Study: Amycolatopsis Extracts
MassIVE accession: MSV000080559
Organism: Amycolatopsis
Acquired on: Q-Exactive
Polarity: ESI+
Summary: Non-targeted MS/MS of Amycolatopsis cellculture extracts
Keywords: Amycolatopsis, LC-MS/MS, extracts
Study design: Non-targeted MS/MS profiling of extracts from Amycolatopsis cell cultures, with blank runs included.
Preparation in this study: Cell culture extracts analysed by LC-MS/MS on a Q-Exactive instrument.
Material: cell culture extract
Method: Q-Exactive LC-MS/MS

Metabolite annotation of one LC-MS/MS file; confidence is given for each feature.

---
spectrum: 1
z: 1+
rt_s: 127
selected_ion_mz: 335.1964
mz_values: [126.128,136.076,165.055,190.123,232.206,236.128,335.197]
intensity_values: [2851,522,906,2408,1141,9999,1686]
Likely formula C18H26N2O4 ([M+H]+, ion C18H27N2O4+). Likely class: Carboxylic acids and derivatives. (p = 0.94).
Peak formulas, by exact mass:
  126.128 C8H16N+
  136.076 C8H10NO+
  165.055 C9H9O3+
  190.123 C12H16NO+
  232.206 C16H26N+
  236.128 C13H18NO3+
  335.197 C18H27N2O4+ precursor

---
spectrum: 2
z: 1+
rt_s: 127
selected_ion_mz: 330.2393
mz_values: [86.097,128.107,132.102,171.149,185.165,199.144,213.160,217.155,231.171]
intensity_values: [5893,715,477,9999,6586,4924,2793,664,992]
Likely formula C16H31N3O4 ([M+H]+, ion C16H32N3O4+). (p = 0.97).
Peak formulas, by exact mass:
  86.097 C5H12N+
  128.107 C7H14NO+
  132.102 C6H14NO2+
  171.149 C9H19N2O+
  185.165 C10H21N2O+
  199.144 C10H19N2O2+
  213.160 C11H21N2O2+
  217.155 C10H21N2O3+
  231.171 C11H23N2O3+
Chance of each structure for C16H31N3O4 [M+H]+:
  Leu-Val-Val, CC(C)CC(N)C(=O)NC(C(=O)NC(C(=O)O)C(C)C)C(C)C: 0.08
  Ile-Val-Val, CCC(C)C(N)C(=O)NC(C(=O)NC(C(=O)O)C(C)C)C(C)C: 0.04
  something else: 0.88

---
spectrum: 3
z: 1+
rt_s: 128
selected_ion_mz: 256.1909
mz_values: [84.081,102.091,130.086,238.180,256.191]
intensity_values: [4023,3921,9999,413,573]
Likely formula C14H25NO3 ([M+H]+, ion C14H26NO3+). Likely class: Carboxylic acids and derivatives. (p = 0.92).
Peak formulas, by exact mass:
  84.081 C5H10N+
  102.091 C5H12NO+
  130.086 C6H12NO2+
  238.180 C14H24NO2+
  256.191 C14H26NO3+ precursor

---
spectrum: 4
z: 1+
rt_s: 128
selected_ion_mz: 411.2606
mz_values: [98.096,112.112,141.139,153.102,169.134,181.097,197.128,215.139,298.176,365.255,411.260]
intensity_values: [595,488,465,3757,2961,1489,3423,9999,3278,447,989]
Likely formula C20H34N4O5 ([M+H]+, ion C20H35N4O5+). Likely class: Polypeptides. (p = 0.96).
Peak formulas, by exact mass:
  98.096 C6H12N+
  112.112 C7H14N+
  141.139 C8H17N2+
  153.102 C8H13N2O+
  169.134 C9H17N2O+
  181.097 C9H13N2O2+
  197.128 C10H17N2O2+
  215.139 C10H19N2O3+
  298.176 C14H24N3O4+
  365.255 C19H33N4O3+
  411.260 C20H35N4O5+ precursor

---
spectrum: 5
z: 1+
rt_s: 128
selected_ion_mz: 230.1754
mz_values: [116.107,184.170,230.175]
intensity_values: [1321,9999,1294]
Likely formula C12H23NO3 ([M+H]+, ion C12H24NO3+). Likely class: Carboxylic acids and derivatives. (p = 0.95).
Peak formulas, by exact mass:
  116.107 C6H14NO+
  184.170 C11H22NO+
  230.175 C12H24NO3+ precursor

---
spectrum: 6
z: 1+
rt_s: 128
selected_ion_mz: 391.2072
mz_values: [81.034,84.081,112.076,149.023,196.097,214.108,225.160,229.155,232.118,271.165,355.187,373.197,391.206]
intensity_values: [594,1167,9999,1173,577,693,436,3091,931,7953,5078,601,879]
Likely formula C17H30N2O8 ([M+H]+, ion C17H31N2O8+). Likely class: Carboxylic acids and derivatives. (p = 0.91).
Peak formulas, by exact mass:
  81.034 C5H5O+
  84.081 C5H10N+
  112.076 C6H10NO+
  149.023 C8H5O3+
  196.097 C10H14NO3+
  214.108 C10H16NO4+
  225.160 C12H21N2O2+
  229.155 C11H21N2O3+
  232.118 C10H18NO5+
  271.165 C13H23N2O4+
  355.187 C17H27N2O6+
  373.197 C17H29N2O7+
  391.206 C17H31N2O8+ precursor

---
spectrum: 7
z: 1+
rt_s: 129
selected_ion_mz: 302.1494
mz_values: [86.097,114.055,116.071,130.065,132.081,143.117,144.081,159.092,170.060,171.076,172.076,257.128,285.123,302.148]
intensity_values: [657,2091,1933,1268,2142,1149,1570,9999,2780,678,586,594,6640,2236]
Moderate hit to trp-pro, NC(Cc1c[nH]c2ccccc12)C(=O)N1CCCC1C(=O)O; C16H19N3O3 as [M+H]+. The formula is firmer than the structure. Belongs to Organic acids and derivatives / Carboxylic acids and derivatives.
Peak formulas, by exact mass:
  132.081 C9H10N+
  144.081 C10H10N+
  159.092 C10H11N2+
  170.060 C11H8NO+
  257.128 C15H17N2O2+
  285.123 C16H17N2O3+
  302.148 C16H20N3O3+ precursor

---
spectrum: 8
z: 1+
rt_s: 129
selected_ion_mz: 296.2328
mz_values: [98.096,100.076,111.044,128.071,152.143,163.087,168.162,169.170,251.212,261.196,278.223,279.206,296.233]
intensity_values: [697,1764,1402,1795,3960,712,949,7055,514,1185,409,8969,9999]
Composition C16H30N3O2+; not identified further. (p = 0.96).
Peak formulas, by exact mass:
  98.096 C6H12N+
  100.076 C5H10NO+
  111.044 C6H7O2+
  128.071 C6H10NO2+
  152.143 C10H18N+
  169.170 C10H21N2+
  251.212 C15H27N2O+
  261.196 C16H25N2O+
  278.223 C16H28N3O+
  279.206 C16H27N2O2+
  296.233 C16H30N3O2+ precursor
